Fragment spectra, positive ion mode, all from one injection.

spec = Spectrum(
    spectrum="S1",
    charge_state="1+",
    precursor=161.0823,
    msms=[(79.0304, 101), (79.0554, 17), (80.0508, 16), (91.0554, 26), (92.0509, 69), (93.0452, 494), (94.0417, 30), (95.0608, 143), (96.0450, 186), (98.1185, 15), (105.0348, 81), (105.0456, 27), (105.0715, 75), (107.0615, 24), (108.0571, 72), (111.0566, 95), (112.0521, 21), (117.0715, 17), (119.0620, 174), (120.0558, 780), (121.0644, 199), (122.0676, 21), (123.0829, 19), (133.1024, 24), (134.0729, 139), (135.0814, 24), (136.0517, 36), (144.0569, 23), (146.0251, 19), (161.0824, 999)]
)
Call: Composition C8H9N4+; not identified further. Elutes at 26 s.

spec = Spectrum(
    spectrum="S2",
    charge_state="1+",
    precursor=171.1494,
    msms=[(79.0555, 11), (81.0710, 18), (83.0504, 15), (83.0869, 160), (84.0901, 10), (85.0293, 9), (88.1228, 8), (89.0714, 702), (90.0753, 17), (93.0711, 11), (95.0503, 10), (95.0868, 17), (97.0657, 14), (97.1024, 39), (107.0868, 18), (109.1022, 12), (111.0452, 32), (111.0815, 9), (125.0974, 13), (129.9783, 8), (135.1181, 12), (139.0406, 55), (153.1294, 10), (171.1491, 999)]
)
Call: Likely formula C9H18N2O ([M+H]+, ion C9H19N2O+). Elutes at 24 s.
Chance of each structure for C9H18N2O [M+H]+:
3-Cyclohexyl-1,1-dimethylurea, CN(C)C(=O)NC1CCCCC1, p=0.25
1-Cyclohexyl-3-ethylurea, CCNC(=O)NC1CCCCC1, p=0.05
something else, p=0.70

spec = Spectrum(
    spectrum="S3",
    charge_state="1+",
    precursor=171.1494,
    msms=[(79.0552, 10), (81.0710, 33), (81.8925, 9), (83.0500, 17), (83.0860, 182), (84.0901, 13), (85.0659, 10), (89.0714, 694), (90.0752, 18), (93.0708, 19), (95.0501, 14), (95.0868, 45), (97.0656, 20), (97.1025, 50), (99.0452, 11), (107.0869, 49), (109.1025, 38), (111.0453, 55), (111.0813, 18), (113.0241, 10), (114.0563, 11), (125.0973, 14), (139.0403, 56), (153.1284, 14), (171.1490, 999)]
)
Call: Likely formula C9H18N2O ([M+H]+, ion C9H19N2O+). Elutes at 13 s.
Chance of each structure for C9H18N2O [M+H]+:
3-Cyclohexyl-1,1-dimethylurea, CN(C)C(=O)NC1CCCCC1, p=0.25
1-Cyclohexyl-3-ethylurea, CCNC(=O)NC1CCCCC1, p=0.05
something else, p=0.70

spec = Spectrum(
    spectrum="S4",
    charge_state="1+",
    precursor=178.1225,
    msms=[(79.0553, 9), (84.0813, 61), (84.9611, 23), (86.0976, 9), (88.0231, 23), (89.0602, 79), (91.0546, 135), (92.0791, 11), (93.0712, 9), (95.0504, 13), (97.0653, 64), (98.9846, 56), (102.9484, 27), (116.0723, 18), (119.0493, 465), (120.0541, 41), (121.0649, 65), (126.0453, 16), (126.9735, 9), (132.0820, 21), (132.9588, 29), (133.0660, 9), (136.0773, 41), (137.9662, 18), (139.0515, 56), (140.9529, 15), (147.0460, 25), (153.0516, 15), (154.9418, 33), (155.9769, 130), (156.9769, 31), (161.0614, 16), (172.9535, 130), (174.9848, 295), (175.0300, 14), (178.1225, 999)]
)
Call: Likely formula C11H15NO ([M+H]+, ion C11H16NO+). Elutes at 31 s.

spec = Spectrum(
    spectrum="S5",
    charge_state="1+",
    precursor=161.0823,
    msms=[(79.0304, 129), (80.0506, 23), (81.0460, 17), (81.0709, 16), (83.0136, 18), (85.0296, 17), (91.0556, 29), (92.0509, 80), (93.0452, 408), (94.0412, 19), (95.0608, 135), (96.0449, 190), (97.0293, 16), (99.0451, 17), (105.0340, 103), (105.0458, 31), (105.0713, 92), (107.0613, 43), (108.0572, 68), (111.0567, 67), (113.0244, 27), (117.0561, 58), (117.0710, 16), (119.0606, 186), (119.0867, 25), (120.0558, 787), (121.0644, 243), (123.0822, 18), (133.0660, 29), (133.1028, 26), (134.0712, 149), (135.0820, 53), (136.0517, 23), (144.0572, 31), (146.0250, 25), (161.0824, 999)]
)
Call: Composition C8H9N4+; not identified further. Elutes at 10 s.

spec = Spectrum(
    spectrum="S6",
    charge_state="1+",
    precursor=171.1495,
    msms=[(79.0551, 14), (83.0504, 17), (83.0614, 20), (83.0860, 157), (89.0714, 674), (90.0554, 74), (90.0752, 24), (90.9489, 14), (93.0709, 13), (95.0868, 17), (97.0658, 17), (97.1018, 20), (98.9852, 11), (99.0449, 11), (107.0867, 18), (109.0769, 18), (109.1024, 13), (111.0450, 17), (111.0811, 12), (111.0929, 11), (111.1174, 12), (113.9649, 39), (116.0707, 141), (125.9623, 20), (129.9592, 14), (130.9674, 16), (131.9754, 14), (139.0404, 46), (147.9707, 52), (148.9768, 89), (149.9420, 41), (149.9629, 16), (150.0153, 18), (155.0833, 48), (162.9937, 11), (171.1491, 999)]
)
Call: Likely formula C9H18N2O ([M+H]+, ion C9H19N2O+). Elutes at 3 s.

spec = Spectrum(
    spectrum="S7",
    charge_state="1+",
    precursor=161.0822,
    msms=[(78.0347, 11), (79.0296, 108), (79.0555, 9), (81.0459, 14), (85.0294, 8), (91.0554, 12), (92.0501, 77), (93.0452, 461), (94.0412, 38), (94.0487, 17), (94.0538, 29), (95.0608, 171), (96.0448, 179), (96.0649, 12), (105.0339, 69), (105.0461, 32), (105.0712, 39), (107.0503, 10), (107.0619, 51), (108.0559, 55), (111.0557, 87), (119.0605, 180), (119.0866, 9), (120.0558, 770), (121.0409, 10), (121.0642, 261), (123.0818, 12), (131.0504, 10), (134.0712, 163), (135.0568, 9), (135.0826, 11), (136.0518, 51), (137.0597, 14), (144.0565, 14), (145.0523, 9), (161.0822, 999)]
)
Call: Composition C8H9N4+; not identified further. Elutes at 16 s.

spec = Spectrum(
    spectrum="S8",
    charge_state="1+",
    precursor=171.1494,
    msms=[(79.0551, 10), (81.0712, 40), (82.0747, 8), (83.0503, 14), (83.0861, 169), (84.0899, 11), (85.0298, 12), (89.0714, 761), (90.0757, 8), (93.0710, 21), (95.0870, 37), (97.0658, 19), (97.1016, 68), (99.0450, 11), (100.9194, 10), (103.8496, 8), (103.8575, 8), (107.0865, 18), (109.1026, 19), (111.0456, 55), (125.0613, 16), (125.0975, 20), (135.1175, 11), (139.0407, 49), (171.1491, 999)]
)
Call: Likely formula C9H18N2O ([M+H]+, ion C9H19N2O+). Elutes at 19 s.
Chance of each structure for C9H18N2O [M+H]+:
3-Cyclohexyl-1,1-dimethylurea, CN(C)C(=O)NC1CCCCC1, p=0.25
1-Cyclohexyl-3-ethylurea, CCNC(=O)NC1CCCCC1, p=0.05
something else, p=0.70

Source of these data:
Organism or sample type: Homo sapiens
Instrument: Q Exactive
Preparation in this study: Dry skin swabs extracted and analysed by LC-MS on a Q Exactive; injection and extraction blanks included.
Material: skin swab, left hip (dry swab)
Clinical group: pre rupture
Time: 4 days since placement
Data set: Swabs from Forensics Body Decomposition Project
Tags: Corpse, Swab, Decomposition
